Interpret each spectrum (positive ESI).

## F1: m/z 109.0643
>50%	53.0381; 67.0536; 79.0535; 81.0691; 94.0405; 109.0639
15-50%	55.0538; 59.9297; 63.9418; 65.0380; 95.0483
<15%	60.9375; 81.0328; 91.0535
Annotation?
Likely formula C7H8O ([M+H]+, ion C7H9O+). RT 1076 s.
Peaks:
- 109.0639: precursor
- 95.0483: C6H7O+ (loss of CH2)
- 94.0405: C6H6O+•
- 91.0535: C7H7+ (loss of H2O)
- 81.0691: C6H9+ (loss of CO)
- 81.0328: C5H5O+ (loss of C2H4)
- 79.0535: C6H7+ (loss of CH2O)
- 67.0536: C5H7+ (loss of C2H2O)
- 65.0380: C5H5+ (loss of C2H4O)
- 55.0538: C4H7+ (loss of C3H2O)
- 53.0381: C4H5+ (loss of C3H4O)

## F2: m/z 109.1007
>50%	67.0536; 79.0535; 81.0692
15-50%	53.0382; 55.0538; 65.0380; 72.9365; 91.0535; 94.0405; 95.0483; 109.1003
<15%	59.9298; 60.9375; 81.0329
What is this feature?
Composition C8H13+; not identified further. Possibly formed in the source. RT 1082 s.
Peaks:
- 109.1003: precursor
- 81.0692: C6H9+ (loss of C2H4)
- 79.0535: C6H7+ (loss of C2H6)
- 67.0536: C5H7+ (loss of C3H6)
- 65.0380: C5H5+ (loss of C3H8)
- 55.0538: C4H7+ (loss of C4H6)
- 53.0382: C4H5+ (loss of C4H8)

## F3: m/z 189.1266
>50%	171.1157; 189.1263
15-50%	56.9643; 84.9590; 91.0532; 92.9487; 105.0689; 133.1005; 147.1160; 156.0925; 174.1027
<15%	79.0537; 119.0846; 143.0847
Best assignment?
Composition C13H17O+; not identified further. RT 1075 s.
Peaks:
- 189.1263: precursor
- 174.1027: C12H14O+•
- 171.1157: C13H15+ (loss of H2O)
- 156.0925: C12H12+•
- 147.1160: C11H15+ (loss of C2H2O)
- 143.0847: C11H11+ (loss of C2H6O)
- 133.1005: C10H13+ (loss of C3H4O)
- 119.0846: C9H11+ (loss of C4H6O)
- 105.0689: C8H9+ (loss of C5H8O)
- 91.0532: C7H7+ (loss of C6H10O)
- 79.0537: C6H7+ (loss of C7H10O)

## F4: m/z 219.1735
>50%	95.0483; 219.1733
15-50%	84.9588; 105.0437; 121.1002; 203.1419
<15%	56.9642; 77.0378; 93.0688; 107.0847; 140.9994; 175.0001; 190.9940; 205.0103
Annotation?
Composition C15H23O+; not identified further. RT 1072 s.
Chance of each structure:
- 3,5-Di-tert-butyl-4-hydroxybenzyl alcohol, CC(C)(C)c1cc(CO)cc(C(C)(C)C)c1O as [M+H-H2O]+: 19%
- Muurolladie-3-One, CC1=CC2C(CC1=O)C(C)=CCC2C(C)C as [M+H]+: 4%
- not listed: 77%
Peaks:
- 219.1733: precursor
- 203.1419: C14H19O+ (loss of CH4)
- 121.1002: C9H13+ (loss of C6H10O)
- 107.0847: C8H11+ (loss of C7H12O)
- 95.0483: C6H7O+ (loss of C9H16)
- 93.0688: C7H9+ (loss of C8H14O)
- 77.0378: C6H5+ (loss of C9H18O)

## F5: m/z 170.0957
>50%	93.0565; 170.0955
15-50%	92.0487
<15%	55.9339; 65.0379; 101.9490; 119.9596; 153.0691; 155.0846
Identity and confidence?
Composition C12H12N+; not identified further. Likely class: Benzene and substituted derivatives. RT 1084 s.
Peaks:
- 170.0955: precursor
- 153.0691: C12H9+ (loss of NH3)
- 93.0565: C6H7N+•
- 92.0487: C6H6N+ (loss of C6H6)
- 65.0379: C5H5+ (loss of C7H7N)

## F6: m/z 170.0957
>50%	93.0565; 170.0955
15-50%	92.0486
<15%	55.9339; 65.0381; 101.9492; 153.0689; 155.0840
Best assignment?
Composition C12H12N+; not identified further. RT 1072 s.
Peaks:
- 170.0955: precursor
- 153.0689: C12H9+ (loss of NH3)
- 93.0565: C6H7N+•
- 92.0486: C6H6N+ (loss of C6H6)
- 65.0381: C5H5+ (loss of C7H7N)

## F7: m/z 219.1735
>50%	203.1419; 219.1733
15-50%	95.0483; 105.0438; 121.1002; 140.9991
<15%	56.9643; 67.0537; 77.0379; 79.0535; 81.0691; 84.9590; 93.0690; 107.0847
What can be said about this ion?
Composition C15H23O+; not identified further. RT 1083 s.
Chance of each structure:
- 3,5-Di-tert-butyl-4-hydroxybenzyl alcohol, CC(C)(C)c1cc(CO)cc(C(C)(C)C)c1O as [M+H-H2O]+: 19%
- Muurolladie-3-One, CC1=CC2C(CC1=O)C(C)=CCC2C(C)C as [M+H]+: 4%
- not listed: 77%
Peaks:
- 219.1733: precursor
- 203.1419: C14H19O+ (loss of CH4)
- 121.1002: C9H13+ (loss of C6H10O)
- 107.0847: C8H11+ (loss of C7H12O)
- 95.0483: C6H7O+ (loss of C9H16)
- 93.0690: C7H9+ (loss of C8H14O)
- 81.0691: C6H9+ (loss of C9H14O)
- 79.0535: C6H7+ (loss of C9H16O)
- 77.0379: C6H5+ (loss of C9H18O)
- 67.0537: C5H7+ (loss of C10H16O)

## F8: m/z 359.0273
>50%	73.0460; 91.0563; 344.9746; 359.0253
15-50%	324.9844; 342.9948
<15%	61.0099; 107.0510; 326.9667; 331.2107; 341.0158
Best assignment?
Not annotated. RT 1075 s.

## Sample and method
Instrument: Orbitrap Fusion Lumos
Method: C18 HSS T3, positive mode
Run type: blank
Data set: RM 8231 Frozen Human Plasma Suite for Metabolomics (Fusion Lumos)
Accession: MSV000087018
